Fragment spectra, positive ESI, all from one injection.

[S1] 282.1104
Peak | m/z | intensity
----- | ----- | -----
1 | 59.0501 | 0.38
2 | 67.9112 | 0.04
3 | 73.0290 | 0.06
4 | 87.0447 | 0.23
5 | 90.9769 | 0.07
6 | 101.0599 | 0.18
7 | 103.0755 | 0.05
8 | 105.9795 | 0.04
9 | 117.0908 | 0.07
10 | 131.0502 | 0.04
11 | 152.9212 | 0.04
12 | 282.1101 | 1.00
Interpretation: The ion is C15H17NNaO3+. This ion alone may not settle the call. Confidence 0.97. Elutes at 1000 s.
Peaks: 282.1101 precursor; 131.0502 C9H7O+; 117.0908 C6H13O2+; 103.0755 C5H11O2+; 101.0599 C5H9O2+; 87.0447 C4H7O2+; 73.0290 C3H5O2+; 59.0501 C3H7O+

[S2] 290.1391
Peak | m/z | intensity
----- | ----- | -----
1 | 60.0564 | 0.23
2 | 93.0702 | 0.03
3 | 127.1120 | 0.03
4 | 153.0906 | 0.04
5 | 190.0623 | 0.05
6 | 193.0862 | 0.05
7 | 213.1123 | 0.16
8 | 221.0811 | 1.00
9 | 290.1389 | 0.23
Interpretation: The ion is C16H20NO4+. Likely class: Cinnamic acids and derivatives. Confidence 0.99. Elutes at 1059 s.
Peaks: 290.1389 precursor; 221.0811 C12H13O4+ (C4H7N lost); 213.1123 C11H17O4+ (C5H3N lost); 193.0862 C11H13O3+ (C5H7NO lost); 153.0906 C9H13O2+

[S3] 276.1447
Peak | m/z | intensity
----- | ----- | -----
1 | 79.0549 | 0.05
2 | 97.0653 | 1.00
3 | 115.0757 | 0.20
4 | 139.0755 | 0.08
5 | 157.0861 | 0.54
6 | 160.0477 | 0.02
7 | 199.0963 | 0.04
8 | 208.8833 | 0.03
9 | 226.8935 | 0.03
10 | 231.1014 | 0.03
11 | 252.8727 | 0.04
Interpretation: Likely formula C12H18O6 ([M+NH4]+, ion C12H22NO6+). Likely class: Carboxylic acids and derivatives. Confidence 0.97. Elutes at 880 s.
Peaks: 157.0861 C8H13O3+; 139.0755 C8H11O2+; 115.0757 C6H11O2+; 97.0653 C6H9O+; 79.0549 C6H7+

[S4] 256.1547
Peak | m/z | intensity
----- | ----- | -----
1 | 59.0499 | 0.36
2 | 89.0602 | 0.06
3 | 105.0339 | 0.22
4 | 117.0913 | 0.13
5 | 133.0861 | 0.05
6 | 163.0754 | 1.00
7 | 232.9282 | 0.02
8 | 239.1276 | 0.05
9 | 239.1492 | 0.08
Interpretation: Likely formula C13H18O4 ([M+NH4]+, ion C13H22NO4+). Likely class: Benzene and substituted derivatives. Confidence 0.97. Elutes at 1022 s.
Peaks: 239.1276 C13H19O4+ (NH3 lost); 163.0754 C10H11O2+ (C3H11NO2 lost); 133.0861 C6H13O3+; 117.0913 C6H13O2+; 105.0339 C7H5O+; 89.0602 C4H9O2+; 59.0499 C3H7O+
Possible structures for C13H18O4 [M+NH4]+ (probability): 1-(2-hydroxypropoxy)propan-2-yl benzoate, CC(O)COCC(C)OC(=O)c1ccccc1 0.13; 1-(1-hydroxypropan-2-yloxy)propan-2-yl benzoate, CC(CO)OCC(C)OC(=O)c1ccccc1 0.10; 2-(2-hydroxypropoxy)propyl benzoate, CC(O)COC(C)COC(=O)c1ccccc1 0.04; 2-(1-hydroxypropan-2-yloxy)propyl benzoate, CC(CO)OC(C)COC(=O)c1ccccc1 0.03; other 0.70

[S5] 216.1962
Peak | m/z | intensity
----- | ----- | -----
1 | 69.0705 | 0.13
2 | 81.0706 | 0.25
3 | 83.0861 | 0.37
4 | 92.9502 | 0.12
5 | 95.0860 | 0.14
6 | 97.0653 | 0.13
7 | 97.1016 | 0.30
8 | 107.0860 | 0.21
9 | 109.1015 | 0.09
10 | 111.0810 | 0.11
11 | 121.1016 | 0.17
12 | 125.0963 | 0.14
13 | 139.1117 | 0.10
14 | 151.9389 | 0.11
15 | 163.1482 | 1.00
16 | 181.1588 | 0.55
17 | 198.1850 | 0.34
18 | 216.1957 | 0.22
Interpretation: The ion is C12H26NO2+. Confidence 1.00. Elutes at 957 s.
Peaks: 216.1957 precursor; 198.1850 C12H24NO+ (H2O lost); 181.1588 C12H21O+ (H2O + NH3 lost); 163.1482 C12H19+ (2 H2O + NH3 lost); 139.1117 C9H15O+ (C3H11NO lost); 121.1016 C9H13+ (C3H13NO2 lost); 111.0810 C7H11O+; 109.1015 C8H13+; 107.0860 C8H11+; 97.1016 C7H13+; 97.0653 C6H9O+; 95.0860 C7H11+; 83.0861 C6H11+; 81.0706 C6H9+; 69.0705 C5H9+

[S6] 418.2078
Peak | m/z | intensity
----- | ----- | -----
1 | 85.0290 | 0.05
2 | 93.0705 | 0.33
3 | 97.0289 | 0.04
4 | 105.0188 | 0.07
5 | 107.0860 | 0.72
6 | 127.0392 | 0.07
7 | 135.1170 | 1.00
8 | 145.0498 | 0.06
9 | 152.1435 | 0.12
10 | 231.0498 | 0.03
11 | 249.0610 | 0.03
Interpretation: Likely formula C19H28O9 ([M+NH4]+, ion C19H32NO9+). Confidence 0.97. Elutes at 925 s.
Peaks: 152.1435 C10H18N+; 145.0498 C6H9O4+; 135.1170 C10H15+; 127.0392 C6H7O3+; 107.0860 C8H11+; 105.0188 C3H5O4+; 93.0705 C7H9+; 85.0290 C4H5O2+

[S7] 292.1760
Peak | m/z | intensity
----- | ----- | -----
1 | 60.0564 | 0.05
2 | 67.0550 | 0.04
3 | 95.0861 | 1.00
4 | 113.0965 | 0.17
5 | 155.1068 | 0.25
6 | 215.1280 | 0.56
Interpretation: Likely formula C13H22O6 ([M+NH4]+, ion C13H26NO6+). Likely class: Carboxylic acids and derivatives. Confidence 0.99. Elutes at 1094 s.
Peaks: 215.1280 C11H19O4+ (C2H7NO2 lost); 155.1068 C9H15O2+; 113.0965 C7H13O+; 95.0861 C7H11+

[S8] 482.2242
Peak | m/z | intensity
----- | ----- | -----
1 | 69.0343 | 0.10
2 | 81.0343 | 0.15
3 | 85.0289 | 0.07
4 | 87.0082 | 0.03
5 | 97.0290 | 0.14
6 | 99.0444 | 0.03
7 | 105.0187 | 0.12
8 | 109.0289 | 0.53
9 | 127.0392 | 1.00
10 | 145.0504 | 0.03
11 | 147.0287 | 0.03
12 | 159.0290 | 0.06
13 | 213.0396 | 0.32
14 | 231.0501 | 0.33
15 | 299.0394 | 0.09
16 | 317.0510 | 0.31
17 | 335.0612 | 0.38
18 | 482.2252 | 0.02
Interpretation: Likely formula C20H32O12 ([M+NH4]+, ion C20H36NO12+). Confidence 0.99. Elutes at 1138 s.
Peaks: 482.2252 precursor; 231.0501 C9H11O7+; 213.0396 C9H9O6+; 159.0290 C6H7O5+; 127.0392 C6H7O3+; 109.0289 C6H5O2+; 105.0187 C3H5O4+; 97.0290 C5H5O2+; 85.0289 C4H5O2+; 81.0343 C5H5O+; 69.0343 C4H5O+

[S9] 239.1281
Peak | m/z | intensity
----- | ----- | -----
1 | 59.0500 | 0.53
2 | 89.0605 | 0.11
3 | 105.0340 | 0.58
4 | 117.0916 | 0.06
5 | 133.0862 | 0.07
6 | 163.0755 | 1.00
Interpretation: Likely formula C13H18O4 ([M+H]+, ion C13H19O4+). Confidence 0.98. Elutes at 1051 s.
Peaks: 163.0755 C10H11O2+ (C3H8O2 lost); 133.0862 C6H13O3+; 117.0916 C6H13O2+; 105.0340 C7H5O+; 89.0605 C4H9O2+; 59.0500 C3H7O+
Possible structures for C13H18O4 [M+H]+ (probability): 2-[2-(2-methoxyethoxy)ethoxy]-1-phenylethanone, COCCOCCOCC(=O)c1ccccc1 0.14; 1-(2-hydroxypropoxy)propan-2-yl benzoate, CC(O)COCC(C)OC(=O)c1ccccc1 0.09; other 0.77

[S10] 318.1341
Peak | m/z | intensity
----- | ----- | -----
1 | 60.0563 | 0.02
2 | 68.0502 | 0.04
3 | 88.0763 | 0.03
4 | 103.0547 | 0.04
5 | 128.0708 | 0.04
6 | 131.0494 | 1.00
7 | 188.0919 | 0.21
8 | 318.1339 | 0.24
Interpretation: Likely formula C17H19NO5 ([M+H]+, ion C17H20NO5+). Confidence 0.79. Elutes at 968 s.
Peaks: 318.1339 precursor; 188.0919 C8H14NO4+; 131.0494 C9H7O+; 128.0708 C6H10NO2+
Possible structures for C17H19NO5 [M+H]+ (probability): CC(=O)OC1CN(C(=O)C=Cc2ccccc2)CC1OC(C)=O 0.43; COC(=O)C1CC(OC(C)=O)CN1C(=O)C=Cc1ccccc1 0.12; other 0.45

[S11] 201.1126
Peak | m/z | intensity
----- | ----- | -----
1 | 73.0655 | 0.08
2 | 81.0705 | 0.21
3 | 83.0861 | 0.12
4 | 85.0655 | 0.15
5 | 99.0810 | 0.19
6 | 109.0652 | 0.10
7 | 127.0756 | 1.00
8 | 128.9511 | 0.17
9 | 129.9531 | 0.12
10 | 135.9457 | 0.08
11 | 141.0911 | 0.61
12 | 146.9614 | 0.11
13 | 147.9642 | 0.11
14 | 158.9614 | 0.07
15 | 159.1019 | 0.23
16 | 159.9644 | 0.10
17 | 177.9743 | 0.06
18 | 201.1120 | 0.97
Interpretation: The ion is C10H17O4+. Confidence 0.99. Elutes at 915 s.
Peaks: 201.1120 precursor; 159.1019 C8H15O3+ (C2H2O lost); 141.0911 C8H13O2+ (C2H4O2 lost); 127.0756 C7H11O2+ (C3H6O2 lost); 109.0652 C7H9O+ (C3H8O3 lost); 99.0810 C6H11O+; 85.0655 C5H9O+; 83.0861 C6H11+; 81.0705 C6H9+; 73.0655 C4H9O+

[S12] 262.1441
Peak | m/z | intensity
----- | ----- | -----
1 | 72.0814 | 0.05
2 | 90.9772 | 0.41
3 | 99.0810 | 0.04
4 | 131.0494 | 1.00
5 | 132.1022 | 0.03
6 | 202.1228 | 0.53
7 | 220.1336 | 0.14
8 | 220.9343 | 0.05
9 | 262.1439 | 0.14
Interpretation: The ion is C15H20NO3+. Confidence 0.99. Elutes at 1028 s.
Peaks: 262.1439 precursor; 220.1336 C13H18NO2+ (C2H2O lost); 202.1228 C13H16NO+ (C2H4O2 lost); 131.0494 C9H7O+; 72.0814 C4H10N+
Possible structures for C15H19NO3 [M+H]+ (probability): CC(=O)OCCCCNC(=O)C=Cc1ccccc1 (in silico) 0.18; COC(=O)C(NC(=O)C=Cc1ccccc1)C(C)C 0.09; 2-[[(E)-3-phenylprop-2-enoyl]amino]butyl acetate, CCC(COC(C)=O)NC(=O)C=Cc1ccccc1 0.04; other 0.69

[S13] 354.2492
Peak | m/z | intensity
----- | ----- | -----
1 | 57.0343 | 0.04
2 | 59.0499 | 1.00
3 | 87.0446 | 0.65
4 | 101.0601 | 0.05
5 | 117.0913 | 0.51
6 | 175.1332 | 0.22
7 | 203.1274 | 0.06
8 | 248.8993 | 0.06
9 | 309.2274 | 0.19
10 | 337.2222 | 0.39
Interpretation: Likely formula C16H32O7 ([M+NH4]+, ion C16H36NO7+). Confidence 0.98. Elutes at 920 s.
Peaks: 337.2222 C16H33O7+ (NH3 lost); 309.2274 C15H33O6+ (CH3NO lost); 175.1332 C9H19O3+; 117.0913 C6H13O2+; 101.0601 C5H9O2+; 87.0446 C4H7O2+; 59.0499 C3H7O+; 57.0343 C3H5O+
Possible structures for C16H32O7 [M+NH4]+ (probability): CC(O)COC(C)COC(C)COC(C)COC(C)COC=O (in silico) 0.11; CC(COC(C)COC(C)COC(C)COC(C)CO)OC=O (in silico) 0.05; other 0.84

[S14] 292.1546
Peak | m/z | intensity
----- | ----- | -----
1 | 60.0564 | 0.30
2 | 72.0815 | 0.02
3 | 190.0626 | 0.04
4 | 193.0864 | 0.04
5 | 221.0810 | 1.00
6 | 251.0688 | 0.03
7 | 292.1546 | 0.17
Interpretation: The ion is C16H22NO4+. Confidence 1.00. Elutes at 893 s.
Peaks: 292.1546 precursor; 221.0810 C12H13O4+ (C4H9N lost)

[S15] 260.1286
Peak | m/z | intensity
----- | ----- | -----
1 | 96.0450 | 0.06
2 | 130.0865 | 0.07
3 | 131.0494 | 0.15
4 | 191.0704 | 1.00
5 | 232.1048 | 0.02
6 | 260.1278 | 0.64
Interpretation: The ion is C15H18NO3+. Likely class: Cinnamic acids and derivatives. Confidence 1.00. Elutes at 888 s.
Peaks: 260.1278 precursor; 191.0704 C11H11O3+ (C4H7N lost); 131.0494 C9H7O+; 130.0865 C6H12NO2+; 96.0450 C5H6NO+

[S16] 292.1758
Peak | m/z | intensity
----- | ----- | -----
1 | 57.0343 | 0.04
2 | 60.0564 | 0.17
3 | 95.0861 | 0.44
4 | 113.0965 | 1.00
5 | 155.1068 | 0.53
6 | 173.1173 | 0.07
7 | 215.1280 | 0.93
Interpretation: The ion is C13H26NO6+. Confidence 1.00. Elutes at 1144 s.
Peaks: 215.1280 C11H19O4+ (C2H7NO2 lost); 173.1173 C9H17O3+; 155.1068 C9H15O2+; 113.0965 C7H13O+; 95.0861 C7H11+

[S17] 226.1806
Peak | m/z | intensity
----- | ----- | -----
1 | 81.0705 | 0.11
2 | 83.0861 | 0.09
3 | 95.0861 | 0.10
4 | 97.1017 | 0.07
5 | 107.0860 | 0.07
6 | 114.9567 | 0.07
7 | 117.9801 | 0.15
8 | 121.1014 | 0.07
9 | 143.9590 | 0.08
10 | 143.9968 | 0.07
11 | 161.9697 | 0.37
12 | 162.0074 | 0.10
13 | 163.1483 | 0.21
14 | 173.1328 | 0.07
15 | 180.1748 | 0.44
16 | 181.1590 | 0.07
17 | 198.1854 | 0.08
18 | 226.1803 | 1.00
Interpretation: The ion is C13H24NO2+. Confidence 1.00. Elutes at 1061 s.
Peaks: 226.1803 precursor; 198.1854 C12H24NO+ (CO lost); 181.1590 C12H21O+ (CH3NO lost); 180.1748 C12H22N+ (CH2O2 lost); 173.1328 C13H17+ (2 H2O + NH3 lost); 163.1483 C12H19+ (CH5NO2 lost); 121.1014 C9H13+; 107.0860 C8H11+; 97.1017 C7H13+; 95.0861 C7H11+; 83.0861 C6H11+; 81.0705 C6H9+
Possible structures (probability): 13-amino-13-oxotridecanoic acid, NC(=O)CCCCCCCCCCCC(=O)O as [M+H-H2O]+ (in silico) 0.09; azacyclotetradecane-2,14-dione, O=C1CCCCCCCCCCCC(=O)N1 as [M+H]+ 0.05; other 0.86

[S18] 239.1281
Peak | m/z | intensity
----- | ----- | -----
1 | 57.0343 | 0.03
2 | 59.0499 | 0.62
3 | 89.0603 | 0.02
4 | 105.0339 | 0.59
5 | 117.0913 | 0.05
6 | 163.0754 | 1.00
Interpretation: Likely formula C13H18O4 ([M+H]+, ion C13H19O4+). Confidence 0.98. Elutes at 1022 s.
Peaks: 163.0754 C10H11O2+ (C3H8O2 lost); 117.0913 C6H13O2+; 105.0339 C7H5O+; 59.0499 C3H7O+
Possible structures for C13H18O4 [M+H]+ (probability): 2-[2-(2-methoxyethoxy)ethoxy]-1-phenylethanone, COCCOCCOCC(=O)c1ccccc1 0.14; 1-(2-hydroxypropoxy)propan-2-yl benzoate, CC(O)COCC(C)OC(=O)c1ccccc1 0.09; other 0.77

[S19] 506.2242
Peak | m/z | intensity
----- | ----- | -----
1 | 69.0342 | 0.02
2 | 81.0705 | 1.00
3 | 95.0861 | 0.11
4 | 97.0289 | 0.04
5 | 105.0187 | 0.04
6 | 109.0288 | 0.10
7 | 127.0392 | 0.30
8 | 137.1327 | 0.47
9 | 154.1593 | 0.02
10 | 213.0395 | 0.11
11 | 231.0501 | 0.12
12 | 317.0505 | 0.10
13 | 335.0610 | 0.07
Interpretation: Likely formula C22H32O12 ([M+NH4]+, ion C22H36NO12+). Likely class: Saccharolipids. Confidence 0.99. Elutes at 1117 s.
Peaks: 335.0610 C12H15O11+; 317.0505 C12H13O10+; 231.0501 C9H11O7+; 213.0395 C9H9O6+; 137.1327 C10H17+; 127.0392 C6H7O3+; 109.0288 C6H5O2+; 95.0861 C7H11+; 81.0705 C6H9+

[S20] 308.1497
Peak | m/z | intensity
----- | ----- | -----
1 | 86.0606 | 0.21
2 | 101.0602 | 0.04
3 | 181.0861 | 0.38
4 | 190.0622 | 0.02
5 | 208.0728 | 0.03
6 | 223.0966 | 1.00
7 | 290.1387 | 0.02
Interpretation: Likely formula C16H21NO5 ([M+H]+, ion C16H22NO5+). Confidence 0.91. Elutes at 975 s.
Peaks: 223.0966 C12H15O4+ (C4H7NO lost); 181.0861 C10H13O3+; 101.0602 C5H9O2+; 86.0606 C4H8NO+
Possible structures (probability): COc1cc(CCC(=O)N2CCCC2=O)cc(OC)c1OC as [M+H]+ (in silico) 0.18; 4-[3-(3,4,5-trimethoxyphenyl)propanoylamino]butanoic acid, COc1cc(CCC(=O)NCCCC(=O)O)cc(OC)c1OC as [M+H-H2O]+ 0.06; other 0.76

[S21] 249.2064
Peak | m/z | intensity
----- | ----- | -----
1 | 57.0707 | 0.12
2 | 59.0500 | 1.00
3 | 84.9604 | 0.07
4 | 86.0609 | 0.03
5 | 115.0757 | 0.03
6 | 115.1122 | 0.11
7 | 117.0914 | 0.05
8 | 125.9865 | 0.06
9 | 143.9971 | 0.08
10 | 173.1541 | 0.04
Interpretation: The ion is C13H29O4+. Likely class: Organooxygen compounds. Confidence 1.00. Elutes at 1096 s.
Peaks: 173.1541 C10H21O2+ (C3H8O2 lost); 117.0914 C6H13O2+; 115.1122 C7H15O+; 59.0500 C3H7O+; 57.0707 C4H9+

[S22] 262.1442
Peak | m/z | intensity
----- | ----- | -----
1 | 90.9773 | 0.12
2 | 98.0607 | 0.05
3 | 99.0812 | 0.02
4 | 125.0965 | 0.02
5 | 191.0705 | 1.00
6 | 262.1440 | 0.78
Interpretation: The ion is C15H20NO3+. Confidence 1.00. Elutes at 870 s.
Peaks: 262.1440 precursor; 191.0705 C11H11O3+ (C4H9N lost); 98.0607 C5H8NO+

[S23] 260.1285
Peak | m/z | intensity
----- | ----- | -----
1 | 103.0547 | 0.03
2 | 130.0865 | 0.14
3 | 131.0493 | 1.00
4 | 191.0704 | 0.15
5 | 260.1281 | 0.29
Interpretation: The ion is C15H18NO3+. Confidence 0.99. Elutes at 1002 s.
Peaks: 260.1281 precursor; 191.0704 C11H11O3+ (C4H7N lost); 131.0493 C9H7O+; 130.0865 C6H12NO2+

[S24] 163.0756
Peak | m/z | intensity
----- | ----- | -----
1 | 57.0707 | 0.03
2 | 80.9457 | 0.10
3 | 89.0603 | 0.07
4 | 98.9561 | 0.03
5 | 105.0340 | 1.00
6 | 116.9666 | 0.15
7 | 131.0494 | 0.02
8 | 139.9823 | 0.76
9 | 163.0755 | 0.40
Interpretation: The ion is C10H11O2+. May be an in-source fragment. Confidence 1.00. Elutes at 1026 s.
Peaks: 163.0755 precursor; 105.0340 C7H5O+ (C3H6O lost)

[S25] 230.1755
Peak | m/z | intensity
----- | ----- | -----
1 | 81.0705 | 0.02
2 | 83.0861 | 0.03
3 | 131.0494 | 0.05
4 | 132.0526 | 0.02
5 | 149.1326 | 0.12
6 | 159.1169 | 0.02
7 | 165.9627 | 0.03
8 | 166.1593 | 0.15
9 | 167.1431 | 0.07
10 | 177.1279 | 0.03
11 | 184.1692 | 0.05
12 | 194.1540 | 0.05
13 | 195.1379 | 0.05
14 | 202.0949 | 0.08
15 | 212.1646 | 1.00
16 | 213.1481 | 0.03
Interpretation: Likely formula C12H23NO3 ([M+H]+, ion C12H24NO3+). Likely class: Fatty Acyls. Confidence 0.96. Elutes at 931 s.
Peaks: 212.1646 C12H22NO2+ (H2O lost); 195.1379 C12H19O2+ (H2O + NH3 lost); 194.1540 C12H20NO+ (2 H2O lost); 184.1692 C11H22NO+ (CH2O2 lost); 167.1431 C11H19O+ (CH5NO2 lost); 166.1593 C11H20N+ (CH2O2 + H2O lost); 149.1326 C11H17+ (CH7NO3 lost)
Possible structures for C12H23NO3 [M+H]+ (probability): 12-amino-12-oxododecanoic acid, NC(=O)CCCCCCCCCCC(=O)O (in silico) 0.21; other 0.79

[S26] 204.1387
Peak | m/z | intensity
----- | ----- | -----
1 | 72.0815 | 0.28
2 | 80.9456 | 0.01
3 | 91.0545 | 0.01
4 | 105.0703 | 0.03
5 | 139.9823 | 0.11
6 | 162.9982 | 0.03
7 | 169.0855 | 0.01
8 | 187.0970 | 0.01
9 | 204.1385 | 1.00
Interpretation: The ion is C13H18NO+. Confidence 1.00. Elutes at 995 s.
Peaks: 204.1385 precursor; 105.0703 C8H9+ (C5H9NO lost); 72.0815 C4H10N+
Possible structures for C13H17NO [M+H]+ (probability): 3-phenyl-1-(pyrrolidin-1-yl)propan-1-one, O=C(CCc1ccccc1)N1CCCC1 0.46; other 0.54

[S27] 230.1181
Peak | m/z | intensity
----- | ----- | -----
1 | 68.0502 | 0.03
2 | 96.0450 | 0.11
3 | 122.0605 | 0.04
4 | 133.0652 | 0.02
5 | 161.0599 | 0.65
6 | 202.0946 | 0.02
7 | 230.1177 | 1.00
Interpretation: Likely formula C14H15NO2 ([M+H]+, ion C14H16NO2+). Likely class: Cinnamic acids and derivatives. Confidence 0.95. Elutes at 1108 s.
Peaks: 230.1177 precursor; 161.0599 C10H9O2+ (C4H7N lost); 122.0605 C7H8NO+; 96.0450 C5H6NO+; 68.0502 C4H6N+
Possible structures for C14H15NO2 [M+H]+ (probability): COc1ccc(C=CC(=O)N2CC=CC2)cc1 (in silico) 0.10; other 0.90

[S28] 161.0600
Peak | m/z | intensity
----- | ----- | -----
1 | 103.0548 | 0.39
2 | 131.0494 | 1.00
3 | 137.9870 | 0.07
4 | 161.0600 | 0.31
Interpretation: The ion is C10H9O2+. Confidence 0.99. Elutes at 1049 s.
Peaks: 161.0600 precursor; 131.0494 C9H7O+ (CH2O lost); 103.0548 C8H7+ (C2H2O2 lost)

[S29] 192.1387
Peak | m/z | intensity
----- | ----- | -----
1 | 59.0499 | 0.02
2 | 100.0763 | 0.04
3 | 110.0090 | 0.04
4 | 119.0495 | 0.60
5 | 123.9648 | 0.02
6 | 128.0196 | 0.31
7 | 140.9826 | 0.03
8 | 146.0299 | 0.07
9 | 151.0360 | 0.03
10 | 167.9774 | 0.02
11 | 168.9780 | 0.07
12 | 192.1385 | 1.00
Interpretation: The ion is C12H18NO+. Likely class: Benzene and substituted derivatives. Confidence 1.00. Elutes at 1057 s.
Peaks: 192.1385 precursor; 119.0495 C8H7O+ (C4H11N lost); 100.0763 C5H10NO+ (C7H8 lost); 59.0499 C3H7O+

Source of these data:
Sample origin: Piper sarmentosum
Acquired on: Q Exactive
Study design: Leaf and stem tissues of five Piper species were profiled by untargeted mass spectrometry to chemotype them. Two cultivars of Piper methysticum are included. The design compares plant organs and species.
Material: leaf
Data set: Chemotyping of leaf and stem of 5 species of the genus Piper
